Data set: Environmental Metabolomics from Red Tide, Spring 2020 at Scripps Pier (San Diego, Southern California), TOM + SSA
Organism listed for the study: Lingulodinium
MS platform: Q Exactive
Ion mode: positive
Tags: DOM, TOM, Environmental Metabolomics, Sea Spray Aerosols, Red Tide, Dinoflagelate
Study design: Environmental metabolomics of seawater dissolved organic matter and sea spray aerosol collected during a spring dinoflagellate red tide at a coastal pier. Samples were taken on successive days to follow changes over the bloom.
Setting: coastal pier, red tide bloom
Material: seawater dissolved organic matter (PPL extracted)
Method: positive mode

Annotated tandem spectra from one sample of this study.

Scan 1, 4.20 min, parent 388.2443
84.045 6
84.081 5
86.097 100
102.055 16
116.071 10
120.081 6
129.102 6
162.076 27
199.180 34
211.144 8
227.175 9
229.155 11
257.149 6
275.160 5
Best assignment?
Main product ions: 229.155 C11H21N2O3+, 199.180 C11H23N2O+, 162.076 C6H12NO4+, 116.071 C5H10NO2+, 102.055 C4H8NO2+, 86.097 C5H12N+. Likely formula C18H33N3O6 ([M+H]+, ion C18H34N3O6+).

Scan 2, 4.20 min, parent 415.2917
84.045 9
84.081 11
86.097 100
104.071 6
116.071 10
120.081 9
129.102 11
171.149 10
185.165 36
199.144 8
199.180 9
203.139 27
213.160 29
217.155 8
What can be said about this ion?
Likely formula C20H38N4O5 ([M+H]+, ion C20H39N4O5+).

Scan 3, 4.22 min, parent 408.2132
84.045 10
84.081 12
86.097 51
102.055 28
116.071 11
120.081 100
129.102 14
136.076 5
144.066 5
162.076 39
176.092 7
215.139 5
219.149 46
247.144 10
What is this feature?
Likely formula C20H29N3O6 ([M+H]+, ion C20H30N3O6+).

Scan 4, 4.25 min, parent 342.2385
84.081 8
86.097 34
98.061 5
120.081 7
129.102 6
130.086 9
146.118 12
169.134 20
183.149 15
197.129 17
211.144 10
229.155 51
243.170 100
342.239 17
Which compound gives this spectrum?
Main product ions: 243.170 C12H23N2O3+, 229.155 C11H21N2O3+, 197.129 C10H17N2O2+, 183.149 C10H19N2O+, 169.134 C9H17N2O+, 86.097 C5H12N+. Likely formula C17H31N3O4 ([M+H]+, ion C17H32N3O4+).

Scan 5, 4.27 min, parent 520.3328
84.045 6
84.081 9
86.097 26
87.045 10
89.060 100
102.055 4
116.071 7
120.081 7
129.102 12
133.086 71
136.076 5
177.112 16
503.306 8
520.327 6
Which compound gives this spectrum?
The ion is C22H50NO12+. Class: Organooxygen compounds.

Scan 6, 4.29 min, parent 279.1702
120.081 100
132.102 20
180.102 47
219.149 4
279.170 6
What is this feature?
Likely formula C15H22N2O3 ([M+H]+, ion C15H23N2O3+). Class: Carboxylic acids and derivatives.
Chance of each structure for C15H22N2O3 [M+H]+: COC(=O)C(Cc1ccccc1)NC(=O)C(N)C(C)C: 0.19; other: 0.81

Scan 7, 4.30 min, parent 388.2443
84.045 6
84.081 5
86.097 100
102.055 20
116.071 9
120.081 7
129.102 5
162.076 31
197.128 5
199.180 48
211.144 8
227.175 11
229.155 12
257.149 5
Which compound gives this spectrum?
Fragments: 199.180 C11H23N2O+, 162.076 C6H12NO4+, 86.097 C5H12N+. Likely formula C18H33N3O6 ([M+H]+, ion C18H34N3O6+).

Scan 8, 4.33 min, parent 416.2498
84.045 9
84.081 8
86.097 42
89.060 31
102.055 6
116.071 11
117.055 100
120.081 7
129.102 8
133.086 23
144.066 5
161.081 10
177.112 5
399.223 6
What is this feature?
The ion is C17H38NO10+. Class: Carboxylic acids and derivatives.

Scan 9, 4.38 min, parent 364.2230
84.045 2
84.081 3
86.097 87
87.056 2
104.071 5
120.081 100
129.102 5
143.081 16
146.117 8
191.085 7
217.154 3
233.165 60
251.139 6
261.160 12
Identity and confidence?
Peaks explained: 261.160 C15H21N2O2+, 251.139 C13H19N2O3+, 233.165 C14H21N2O+, 146.117 C7H16NO2+, 143.081 C6H11N2O2+, 86.097 C5H12N+. Likely formula C19H29N3O4 ([M+H]+, ion C19H30N3O4+).

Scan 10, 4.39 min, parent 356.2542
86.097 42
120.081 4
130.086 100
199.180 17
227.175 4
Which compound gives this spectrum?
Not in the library, but it fragments like isoleucylisoleucyllysine (CCC(C)C(N)C(=O)NC(C(=O)NC(CCCCN)C(=O)O)C(C)CC) offset by -17.0265 = -H3N. (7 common, 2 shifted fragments) Ion formula C18H34N3O4+. The link is tentative.

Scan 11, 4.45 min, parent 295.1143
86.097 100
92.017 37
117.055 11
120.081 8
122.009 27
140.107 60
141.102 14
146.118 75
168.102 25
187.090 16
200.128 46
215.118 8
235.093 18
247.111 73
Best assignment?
Main product ions: 146.118 C7H16NO2+, 86.097 C5H12N+. Ion C11H23N2O3S2+; neutral C11H22N2O3S2, RDBE 2; structure open.

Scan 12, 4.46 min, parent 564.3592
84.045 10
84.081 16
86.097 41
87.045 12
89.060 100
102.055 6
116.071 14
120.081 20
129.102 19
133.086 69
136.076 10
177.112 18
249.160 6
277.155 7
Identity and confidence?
The ion is C24H54NO13+. Class: Organooxygen compounds.

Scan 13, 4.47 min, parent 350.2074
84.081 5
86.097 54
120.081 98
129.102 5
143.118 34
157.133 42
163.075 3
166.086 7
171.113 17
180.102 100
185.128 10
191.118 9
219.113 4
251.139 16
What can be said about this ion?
Fragments: 180.102 C10H14NO2+, 86.097 C5H12N+. Likely formula C18H27N3O4 ([M+H]+, ion C18H28N3O4+).

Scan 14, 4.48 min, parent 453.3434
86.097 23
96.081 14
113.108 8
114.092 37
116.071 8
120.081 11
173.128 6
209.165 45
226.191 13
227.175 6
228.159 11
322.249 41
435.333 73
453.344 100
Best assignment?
Fragments: 435.333 C24H43N4O3+, 322.249 C18H32N3O2+, 209.165 C12H21N2O+. The ion is C24H45N4O4+. Class: Lactams.

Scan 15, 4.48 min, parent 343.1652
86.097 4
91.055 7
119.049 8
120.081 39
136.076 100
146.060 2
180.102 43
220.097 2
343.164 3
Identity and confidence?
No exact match. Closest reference: Tyr-Phe, NC(Cc1ccc(O)cc1)C(=O)NC(Cc1ccccc1)C(=O)O ([M+H]+ 329.1496), shifted by +14.0157 (+CH2). 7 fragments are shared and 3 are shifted. Likely C19H22N2O4, observed as [M+H]+. Likely change: one more CH2 (methylated form or homolog). Treat the relationship as a lead only.

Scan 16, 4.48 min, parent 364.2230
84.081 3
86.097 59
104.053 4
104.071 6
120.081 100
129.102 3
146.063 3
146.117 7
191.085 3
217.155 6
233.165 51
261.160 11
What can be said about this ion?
Likely formula C19H29N3O4 ([M+H]+, ion C19H30N3O4+).

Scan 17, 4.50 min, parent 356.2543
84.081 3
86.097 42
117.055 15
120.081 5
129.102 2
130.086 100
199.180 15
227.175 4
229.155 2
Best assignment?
Fragments: 199.180 C11H23N2O+, 130.086 C6H12NO2+, 117.055 C5H9O3+, 86.097 C5H12N+. The ion is C18H34N3O4+.

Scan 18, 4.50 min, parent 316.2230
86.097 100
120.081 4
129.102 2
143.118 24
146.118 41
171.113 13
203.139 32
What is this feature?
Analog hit: H-Leu-Ile-OH | CCC(C)C(NC(=O)C(N)CC(C)C)C(=O)O | [M+H]+ | delta +71.0371 | +C3H5NO. (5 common, 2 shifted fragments) That gives C15H29N3O4 ([M+H]+). The scaffold is a hypothesis.

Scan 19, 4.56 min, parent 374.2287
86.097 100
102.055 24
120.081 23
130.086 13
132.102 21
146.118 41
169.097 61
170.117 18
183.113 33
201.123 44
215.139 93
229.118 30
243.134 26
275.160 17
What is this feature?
Likely formula C17H31N3O6 ([M+H]+, ion C17H32N3O6+).

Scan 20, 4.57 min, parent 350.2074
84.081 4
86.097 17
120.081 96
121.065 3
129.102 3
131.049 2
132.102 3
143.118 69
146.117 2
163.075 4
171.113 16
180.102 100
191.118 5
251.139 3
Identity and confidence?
Likely formula C18H27N3O4 ([M+H]+, ion C18H28N3O4+).
Chance of each structure for C18H27N3O4 [M+H]+: COC(=O)C(Cc1ccccc1)NC(=O)C(NC(=O)C(C)N)C(C)C (in silico): 0.14; other: 0.86
